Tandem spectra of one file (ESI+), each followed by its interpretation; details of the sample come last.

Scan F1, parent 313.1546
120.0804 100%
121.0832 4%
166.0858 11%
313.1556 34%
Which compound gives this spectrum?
Phe-Phe, NC(Cc1ccccc1)C(=O)NC(Cc1ccccc1)C(=O)O or a close isomer (C18H20N2O3, [M+H]+). Class: Carboxylic acids and derivatives. Elutes at 144 s.
Structure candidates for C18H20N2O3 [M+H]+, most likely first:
  Phe-Phe, NC(Cc1ccccc1)C(=O)NC(Cc1ccccc1)C(=O)O, p=48%
  other, p=52%
Peak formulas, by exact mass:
  m/z 313.1556 C18H21N2O3+ precursor
  m/z 166.0858 C9H12NO2+
  m/z 120.0804 C8H10N+

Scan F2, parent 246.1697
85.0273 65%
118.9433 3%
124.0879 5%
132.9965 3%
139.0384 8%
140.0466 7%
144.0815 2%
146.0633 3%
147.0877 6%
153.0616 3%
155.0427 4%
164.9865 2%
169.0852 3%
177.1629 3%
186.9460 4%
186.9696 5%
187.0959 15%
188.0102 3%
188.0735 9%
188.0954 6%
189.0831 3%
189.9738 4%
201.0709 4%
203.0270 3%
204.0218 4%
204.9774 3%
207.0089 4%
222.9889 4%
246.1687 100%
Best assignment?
Ion formula C12H24NO4+; adduct and structure open. Elutes at 101 s.
Peak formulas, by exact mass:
  m/z 246.1687 C12H24NO4+ precursor
  m/z 187.0959 C9H15O4+ (C3H9N lost)
  m/z 169.0852 C9H13O3+ (C3H11NO lost)
  m/z 85.0273 C4H5O2+

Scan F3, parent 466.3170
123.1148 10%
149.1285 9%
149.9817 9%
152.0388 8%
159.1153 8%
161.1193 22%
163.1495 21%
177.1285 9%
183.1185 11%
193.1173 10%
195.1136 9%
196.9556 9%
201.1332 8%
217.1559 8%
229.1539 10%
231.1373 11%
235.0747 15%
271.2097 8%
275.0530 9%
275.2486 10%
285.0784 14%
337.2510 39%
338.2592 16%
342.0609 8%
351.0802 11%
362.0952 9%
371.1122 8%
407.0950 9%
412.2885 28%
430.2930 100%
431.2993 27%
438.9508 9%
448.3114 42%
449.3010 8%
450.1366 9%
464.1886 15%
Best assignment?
Ion formula C26H44NO6+; adduct and structure open. Elutes at 271 s.
Peak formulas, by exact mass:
  m/z 430.2930 C26H40NO4+ (2 H2O lost)
  m/z 338.2592 C24H34O+•
  m/z 337.2510 C24H33O+
  m/z 235.0747 C16H11O2+
  m/z 231.1373 C15H19O2+
  m/z 161.1193 C11H15N+•
  m/z 159.1153 C12H15+

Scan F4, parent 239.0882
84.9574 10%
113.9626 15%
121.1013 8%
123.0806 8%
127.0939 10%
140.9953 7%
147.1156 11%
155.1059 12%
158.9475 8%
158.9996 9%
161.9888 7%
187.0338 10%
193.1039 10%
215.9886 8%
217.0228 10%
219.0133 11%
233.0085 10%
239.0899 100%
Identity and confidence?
Unassigned. Elutes at 144 s.

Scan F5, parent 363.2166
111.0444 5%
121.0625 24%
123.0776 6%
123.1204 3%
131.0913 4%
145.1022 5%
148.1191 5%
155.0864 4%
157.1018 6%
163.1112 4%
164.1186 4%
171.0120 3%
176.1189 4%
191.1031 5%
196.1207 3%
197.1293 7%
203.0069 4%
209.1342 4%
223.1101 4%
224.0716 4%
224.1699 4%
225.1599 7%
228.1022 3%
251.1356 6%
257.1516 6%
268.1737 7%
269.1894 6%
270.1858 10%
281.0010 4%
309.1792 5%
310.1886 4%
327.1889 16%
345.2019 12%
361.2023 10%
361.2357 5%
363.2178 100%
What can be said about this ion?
Not annotated. Elutes at 224 s.

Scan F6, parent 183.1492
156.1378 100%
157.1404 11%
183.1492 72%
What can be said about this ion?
Likely formula C10H18N2O ([M+H]+, ion C10H19N2O+). Elutes at 186 s.
Peak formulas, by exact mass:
  m/z 183.1492 C10H19N2O+ precursor
  m/z 156.1378 C9H18NO+ (HCN lost)

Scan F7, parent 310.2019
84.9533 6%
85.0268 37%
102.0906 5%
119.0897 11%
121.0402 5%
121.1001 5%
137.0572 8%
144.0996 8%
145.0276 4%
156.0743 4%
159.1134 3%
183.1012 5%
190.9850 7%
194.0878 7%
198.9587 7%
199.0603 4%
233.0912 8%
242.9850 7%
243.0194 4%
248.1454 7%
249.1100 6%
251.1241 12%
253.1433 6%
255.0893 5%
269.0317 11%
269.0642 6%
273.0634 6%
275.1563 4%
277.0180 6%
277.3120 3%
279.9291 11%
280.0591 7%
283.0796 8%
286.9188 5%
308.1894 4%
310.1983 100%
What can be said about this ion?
Unknown. Elutes at 209 s.

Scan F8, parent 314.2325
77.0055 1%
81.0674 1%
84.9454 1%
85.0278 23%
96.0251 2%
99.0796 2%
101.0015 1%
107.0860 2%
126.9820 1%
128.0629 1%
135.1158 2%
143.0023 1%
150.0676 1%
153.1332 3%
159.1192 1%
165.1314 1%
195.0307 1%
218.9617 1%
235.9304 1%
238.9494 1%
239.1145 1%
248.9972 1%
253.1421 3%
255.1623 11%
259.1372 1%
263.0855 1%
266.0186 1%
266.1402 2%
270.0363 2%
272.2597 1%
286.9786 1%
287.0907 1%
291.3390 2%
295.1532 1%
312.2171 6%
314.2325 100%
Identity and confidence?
Ion formula C17H32NO4+; adduct and structure open. Elutes at 265 s.
Peak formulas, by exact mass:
  m/z 314.2325 C17H32NO4+ precursor
  m/z 135.1158 C10H15+
  m/z 107.0860 C8H11+
  m/z 99.0796 C6H11O+
  m/z 85.0278 C4H5O2+

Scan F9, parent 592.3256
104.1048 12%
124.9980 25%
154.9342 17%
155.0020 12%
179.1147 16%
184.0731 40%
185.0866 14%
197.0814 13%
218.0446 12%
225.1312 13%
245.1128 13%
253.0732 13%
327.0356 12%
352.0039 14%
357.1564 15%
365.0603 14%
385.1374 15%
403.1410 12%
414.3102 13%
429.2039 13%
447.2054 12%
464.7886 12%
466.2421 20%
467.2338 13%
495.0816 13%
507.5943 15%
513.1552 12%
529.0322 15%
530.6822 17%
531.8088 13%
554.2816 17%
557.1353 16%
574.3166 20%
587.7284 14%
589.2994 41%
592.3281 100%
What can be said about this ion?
Not annotated. Elutes at 271 s.

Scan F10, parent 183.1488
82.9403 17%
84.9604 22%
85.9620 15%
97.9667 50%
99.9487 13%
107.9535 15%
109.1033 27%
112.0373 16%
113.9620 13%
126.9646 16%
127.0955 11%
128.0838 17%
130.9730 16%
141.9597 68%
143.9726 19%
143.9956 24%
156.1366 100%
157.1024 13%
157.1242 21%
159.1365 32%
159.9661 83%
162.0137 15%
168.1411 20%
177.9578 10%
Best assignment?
Not annotated. Elutes at 194 s.

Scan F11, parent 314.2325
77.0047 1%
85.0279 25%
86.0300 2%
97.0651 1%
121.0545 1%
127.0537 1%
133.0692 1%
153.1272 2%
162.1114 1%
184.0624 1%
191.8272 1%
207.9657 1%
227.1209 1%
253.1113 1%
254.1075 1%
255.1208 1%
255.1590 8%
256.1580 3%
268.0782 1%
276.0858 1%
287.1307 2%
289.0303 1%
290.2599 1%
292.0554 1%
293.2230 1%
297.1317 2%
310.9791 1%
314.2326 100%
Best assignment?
Lipid: CAR 10:1 (C17H31NO4, [M+H]+). Elutes at 263 s.
Peak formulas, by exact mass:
  m/z 314.2326 C17H32NO4+ precursor
  m/z 255.1590 C14H23O4+ (C3H9N lost)
  m/z 153.1272 C10H17O+
  m/z 127.0537 C10H7+
  m/z 85.0279 C4H5O2+

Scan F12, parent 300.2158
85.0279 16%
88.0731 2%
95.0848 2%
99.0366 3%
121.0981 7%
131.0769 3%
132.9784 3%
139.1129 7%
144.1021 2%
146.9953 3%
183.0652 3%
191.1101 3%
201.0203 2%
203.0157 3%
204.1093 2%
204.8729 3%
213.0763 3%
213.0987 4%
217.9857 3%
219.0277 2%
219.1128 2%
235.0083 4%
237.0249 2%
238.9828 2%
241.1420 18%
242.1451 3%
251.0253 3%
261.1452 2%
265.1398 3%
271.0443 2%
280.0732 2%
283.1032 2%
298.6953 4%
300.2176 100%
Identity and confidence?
Fragments are those of a acylcarnitine. Mass fits CAR 9:1, C16H29NO4, as [M+H]+. Double-bond position and branching are not determined. Elutes at 208 s.
Peak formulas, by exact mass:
  m/z 300.2176 C16H30NO4+ precursor
  m/z 241.1420 C13H21O4+ (C3H9N lost)
  m/z 144.1021 C7H14NO2+
  m/z 95.0848 C7H11+
  m/z 85.0279 C4H5O2+

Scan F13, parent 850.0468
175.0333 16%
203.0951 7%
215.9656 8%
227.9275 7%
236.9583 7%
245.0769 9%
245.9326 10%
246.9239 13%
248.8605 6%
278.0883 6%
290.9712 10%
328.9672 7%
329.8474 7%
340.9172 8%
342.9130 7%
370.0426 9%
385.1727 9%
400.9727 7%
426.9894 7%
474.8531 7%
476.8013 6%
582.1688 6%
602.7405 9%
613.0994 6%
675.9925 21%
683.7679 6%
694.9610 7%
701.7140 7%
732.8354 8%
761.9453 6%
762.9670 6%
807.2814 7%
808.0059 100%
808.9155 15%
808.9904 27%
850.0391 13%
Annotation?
Not annotated. Elutes at 98 s.

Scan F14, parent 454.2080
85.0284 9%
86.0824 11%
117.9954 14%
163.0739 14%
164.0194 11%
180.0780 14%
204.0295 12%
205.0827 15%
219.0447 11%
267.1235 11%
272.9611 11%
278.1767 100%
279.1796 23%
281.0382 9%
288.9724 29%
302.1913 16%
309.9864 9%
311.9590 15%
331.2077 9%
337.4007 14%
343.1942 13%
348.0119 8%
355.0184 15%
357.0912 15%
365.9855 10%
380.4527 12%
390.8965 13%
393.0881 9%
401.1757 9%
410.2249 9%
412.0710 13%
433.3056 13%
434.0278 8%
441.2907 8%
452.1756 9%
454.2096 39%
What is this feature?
Not annotated. Elutes at 200 s.

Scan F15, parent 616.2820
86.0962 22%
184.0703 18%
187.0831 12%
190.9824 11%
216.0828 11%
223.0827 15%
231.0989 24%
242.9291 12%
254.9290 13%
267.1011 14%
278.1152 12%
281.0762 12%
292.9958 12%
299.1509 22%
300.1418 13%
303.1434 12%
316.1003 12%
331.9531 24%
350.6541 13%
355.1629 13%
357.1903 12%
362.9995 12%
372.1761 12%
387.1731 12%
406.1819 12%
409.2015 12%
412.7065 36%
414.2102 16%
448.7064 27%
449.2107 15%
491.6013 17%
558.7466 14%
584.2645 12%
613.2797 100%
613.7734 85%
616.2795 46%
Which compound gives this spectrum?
Unassigned. Elutes at 211 s.

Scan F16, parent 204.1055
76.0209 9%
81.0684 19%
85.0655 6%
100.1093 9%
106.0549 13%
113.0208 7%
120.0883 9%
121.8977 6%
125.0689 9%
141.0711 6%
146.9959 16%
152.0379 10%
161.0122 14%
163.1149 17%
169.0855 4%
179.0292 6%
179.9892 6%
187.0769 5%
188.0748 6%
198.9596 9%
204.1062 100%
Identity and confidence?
No confident match or formula. Elutes at 148 s.

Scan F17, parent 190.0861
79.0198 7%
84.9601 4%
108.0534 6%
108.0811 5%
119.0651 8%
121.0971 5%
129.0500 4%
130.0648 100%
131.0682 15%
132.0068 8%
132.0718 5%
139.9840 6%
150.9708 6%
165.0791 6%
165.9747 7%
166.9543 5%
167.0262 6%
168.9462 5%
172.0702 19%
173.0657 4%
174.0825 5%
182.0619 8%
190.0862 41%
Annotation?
Likely formula C11H11NO2 ([M+H]+, ion C11H12NO2+). Elutes at 207 s.
Structure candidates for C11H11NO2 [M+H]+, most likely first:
  Indole-3-propionic acid, O=C(O)CCc1c[nH]c2ccccc12, p=16%
  other, p=84%
Peak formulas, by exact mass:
  m/z 190.0862 C11H12NO2+ precursor
  m/z 130.0648 C9H8N+ (C2H4O2 lost)
  m/z 108.0811 C7H10N+ (C4H2O2 lost)

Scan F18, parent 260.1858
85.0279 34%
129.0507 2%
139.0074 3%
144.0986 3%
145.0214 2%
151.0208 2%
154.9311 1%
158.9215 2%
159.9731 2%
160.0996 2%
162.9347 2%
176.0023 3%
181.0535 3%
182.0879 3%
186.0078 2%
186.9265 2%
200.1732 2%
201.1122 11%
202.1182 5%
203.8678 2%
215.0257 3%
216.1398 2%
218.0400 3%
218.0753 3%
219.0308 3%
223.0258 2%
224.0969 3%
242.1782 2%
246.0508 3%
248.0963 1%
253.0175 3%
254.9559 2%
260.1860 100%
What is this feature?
Ion formula C13H26NO4+; adduct and structure open. Elutes at 142 s.
Peak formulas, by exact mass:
  m/z 260.1860 C13H26NO4+ precursor
  m/z 201.1122 C10H17O4+ (C3H9N lost)
  m/z 85.0279 C4H5O2+

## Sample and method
Species: Homo sapiens
Acquired on: maXis 4G
Preparation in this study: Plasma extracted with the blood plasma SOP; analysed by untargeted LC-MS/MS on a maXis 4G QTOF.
Clinical group: healthy
Material: blood plasma
Study: Nobel twin study blood plasma
Repository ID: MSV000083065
